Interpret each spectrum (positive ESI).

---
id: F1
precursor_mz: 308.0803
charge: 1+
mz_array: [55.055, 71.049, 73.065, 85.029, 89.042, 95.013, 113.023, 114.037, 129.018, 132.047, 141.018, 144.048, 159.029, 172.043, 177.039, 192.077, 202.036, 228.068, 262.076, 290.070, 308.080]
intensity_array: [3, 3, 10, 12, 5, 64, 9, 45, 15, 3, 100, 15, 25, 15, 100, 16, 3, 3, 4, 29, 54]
assignment: [null, null, "C4H9O+", "C4H5O2+", "C4H9S+", "C5H3O2+", "C5H5O3+", "C5H8NS+", "C5H5O4+", null, "C6H5O4+", "C6H10NOS+", "C6H7O5+", "C7H10NO2S+", "C6H9O6+", null, null, null, null, "C11H16NO6S+ (loss of H2O)", "C11H18NO7S+ precursor"]
-> Tentative composition C11H18NO7S+. Estimated probability 0.51. tR 110 s. CE 30.

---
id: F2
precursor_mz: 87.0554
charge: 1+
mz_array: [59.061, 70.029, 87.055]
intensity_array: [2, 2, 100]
assignment: ["C2H7N2+ (loss of CO)", "C3H4NO+ (loss of NH3)", "C3H7N2O+ precursor"]
-> C3H7N2O+; most likely C3H6N2O as [M+H]+. No structure assigned. Estimated probability 0.99. tR 110 s. CE 30.
Structure candidates for C3H6N2O [M+H]+, most likely first: 2-Imidazolidinone, O=C1NCCN1, p=0.30; 2-oxopropanimidamide, CC(=O)C(=N)N, p=0.04; 4,5-dihydro-1,3-oxazol-2-amine, NC1=NCCO1, p=0.03; something else, p=0.63

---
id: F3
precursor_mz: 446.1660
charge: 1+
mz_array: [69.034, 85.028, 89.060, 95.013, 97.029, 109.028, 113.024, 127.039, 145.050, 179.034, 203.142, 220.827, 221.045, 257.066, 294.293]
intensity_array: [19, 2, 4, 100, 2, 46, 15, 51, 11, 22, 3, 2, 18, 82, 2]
assignment: ["C4H5O+", null, null, "C5H3O2+", null, "C6H5O2+", "C5H5O3+", "C6H7O3+", "C6H9O4+", "C9H7O4+", null, null, "C11H9O5+", "C11H13O7+", null]
-> C19H28NO11+; most likely C19H24O11 as [M+NH4]+. No structure assigned. Estimated probability 0.98. tR 110 s. CE 30.

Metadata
Organism: Arabidopsis thaliana
Instrument: Thermo Q Exactive HF hybrid Orbitrap
Material: plant tissue
Method: HILIC amide, positive mode
Study: Arabidopsis Nit1 knockout metabolomics
